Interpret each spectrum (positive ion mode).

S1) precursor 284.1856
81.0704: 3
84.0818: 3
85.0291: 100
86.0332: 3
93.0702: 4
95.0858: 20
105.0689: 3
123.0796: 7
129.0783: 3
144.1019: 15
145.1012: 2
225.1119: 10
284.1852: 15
Fragments are those of a acylcarnitine. Mass fits CAR 8:2, C15H25NO4, as [M+H]+. Elutes at 192 s.

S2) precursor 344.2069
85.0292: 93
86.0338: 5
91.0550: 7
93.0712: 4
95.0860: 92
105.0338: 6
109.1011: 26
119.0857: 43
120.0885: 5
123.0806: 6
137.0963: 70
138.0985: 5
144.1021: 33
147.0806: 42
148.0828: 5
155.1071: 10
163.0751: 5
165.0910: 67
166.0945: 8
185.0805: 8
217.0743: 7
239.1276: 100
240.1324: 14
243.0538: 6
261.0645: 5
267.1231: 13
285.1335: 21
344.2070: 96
Fragments are those of a acylcarnitine. Mass fits CAR 10:2;O2, C17H29NO6, as [M+H]+. Only the carbons, unsaturation and extra oxygens of the chain are known. Elutes at 194 s.

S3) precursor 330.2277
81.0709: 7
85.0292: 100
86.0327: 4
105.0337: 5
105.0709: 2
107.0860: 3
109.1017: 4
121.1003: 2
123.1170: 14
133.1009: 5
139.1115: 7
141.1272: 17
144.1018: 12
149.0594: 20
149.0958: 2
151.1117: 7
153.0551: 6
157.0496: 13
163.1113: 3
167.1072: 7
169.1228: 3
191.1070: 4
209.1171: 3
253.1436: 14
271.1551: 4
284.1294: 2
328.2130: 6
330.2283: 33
Lipid: CAR 10:1;O (C17H31NO5, [M+H]+). Elutes at 197 s.

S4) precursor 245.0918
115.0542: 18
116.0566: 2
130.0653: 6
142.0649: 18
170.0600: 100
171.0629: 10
Likely formula C13H12N2O3 ([M+H]+, ion C13H13N2O3+). Likely class: Carboxylic acids and derivatives. Elutes at 200 s.
Chance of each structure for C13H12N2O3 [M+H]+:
- 0.30 Indolyl-3-acryloylglycine, O=C(O)CNC(=O)C=Cc1c[nH]c2ccccc12
- 0.18 2-[3-(1H-indol-2-yl)prop-2-enoylamino]acetic acid, O=C(O)CNC(=O)C=Cc1cc2ccccc2[nH]1
- 0.52 other

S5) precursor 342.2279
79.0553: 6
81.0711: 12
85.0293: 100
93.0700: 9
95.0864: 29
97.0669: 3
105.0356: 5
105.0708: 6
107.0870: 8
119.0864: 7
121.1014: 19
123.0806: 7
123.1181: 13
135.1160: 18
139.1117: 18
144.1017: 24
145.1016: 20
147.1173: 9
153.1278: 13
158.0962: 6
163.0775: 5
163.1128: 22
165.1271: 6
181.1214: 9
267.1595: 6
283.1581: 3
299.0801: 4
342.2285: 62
acylcarnitine; CAR 11:2;O; C18H31NO5; [M+H]+. Elutes at 207 s.

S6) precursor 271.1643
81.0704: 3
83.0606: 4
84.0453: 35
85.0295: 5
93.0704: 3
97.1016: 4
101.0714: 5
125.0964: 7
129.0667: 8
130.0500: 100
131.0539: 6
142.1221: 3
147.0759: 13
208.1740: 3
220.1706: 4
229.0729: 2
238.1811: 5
Likely formula C13H22N2O4 ([M+H]+, ion C13H23N2O4+). Likely class: Carboxylic acids and derivatives. Elutes at 207 s.

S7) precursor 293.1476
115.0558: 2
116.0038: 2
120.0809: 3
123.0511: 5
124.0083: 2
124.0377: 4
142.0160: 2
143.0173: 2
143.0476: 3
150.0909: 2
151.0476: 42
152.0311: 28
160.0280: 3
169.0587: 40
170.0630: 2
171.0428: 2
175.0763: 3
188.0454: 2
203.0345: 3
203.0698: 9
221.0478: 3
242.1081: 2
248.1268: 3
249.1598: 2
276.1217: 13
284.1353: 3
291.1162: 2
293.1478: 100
Likely formula C13H22N2O4 ([M+Na]+, ion C13H22N2NaO4+). Likely class: Carboxylic acids and derivatives. Elutes at 209 s.

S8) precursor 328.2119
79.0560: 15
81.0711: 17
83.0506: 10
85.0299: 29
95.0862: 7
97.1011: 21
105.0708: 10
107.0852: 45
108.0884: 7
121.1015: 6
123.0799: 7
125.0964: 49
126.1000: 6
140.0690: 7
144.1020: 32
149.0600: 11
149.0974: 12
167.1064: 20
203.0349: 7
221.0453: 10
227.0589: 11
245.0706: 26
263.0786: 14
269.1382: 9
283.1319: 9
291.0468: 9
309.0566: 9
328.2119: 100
acylcarnitine; CAR 10:2;O; C17H29NO5; [M+H]+. Only the carbons, unsaturation and extra oxygens of the chain are known. Elutes at 212 s.

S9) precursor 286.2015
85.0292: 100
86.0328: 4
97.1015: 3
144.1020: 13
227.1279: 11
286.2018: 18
Ion formula C15H28NO4+; adduct and structure open. Likely class: Fatty Acyls. Elutes at 220 s.

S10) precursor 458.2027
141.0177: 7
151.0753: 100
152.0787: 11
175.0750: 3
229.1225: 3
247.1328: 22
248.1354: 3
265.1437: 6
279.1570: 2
Likely formula C21H28O10 ([M+NH4]+, ion C21H32NO10+). Likely class: Organooxygen compounds. Elutes at 225 s.
Chance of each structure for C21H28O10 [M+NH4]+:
- 0.45 gamma-CEHC glucuronide, Cc1c(OC2OC(C(=O)O)C(O)C(O)C2O)cc2c(c1C)OC(C)(CCC(=O)O)CC2
- 0.55 other

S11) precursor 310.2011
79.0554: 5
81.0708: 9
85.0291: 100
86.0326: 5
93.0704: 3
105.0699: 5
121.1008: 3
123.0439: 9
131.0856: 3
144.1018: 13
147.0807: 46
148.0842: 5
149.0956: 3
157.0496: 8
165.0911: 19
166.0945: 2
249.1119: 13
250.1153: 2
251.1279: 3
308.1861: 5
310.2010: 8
acylcarnitine; CAR 10:3; C17H27NO4; [M+H]+. Elutes at 236 s.

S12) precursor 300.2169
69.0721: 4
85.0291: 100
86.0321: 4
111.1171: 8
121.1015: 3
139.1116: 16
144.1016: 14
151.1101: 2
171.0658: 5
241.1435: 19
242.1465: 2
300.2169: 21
Fragments are those of a acylcarnitine. Mass fits CAR 9:1, C16H29NO4, as [M+H]+. Elutes at 238 s.

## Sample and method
Source: Homo sapiens
MS platform: impact
Sample: material: Urine; method: C18 RP-UHPLC, positive mode, Bruker Maxis Impact; clinical group: non-type 1 diabetes
Study: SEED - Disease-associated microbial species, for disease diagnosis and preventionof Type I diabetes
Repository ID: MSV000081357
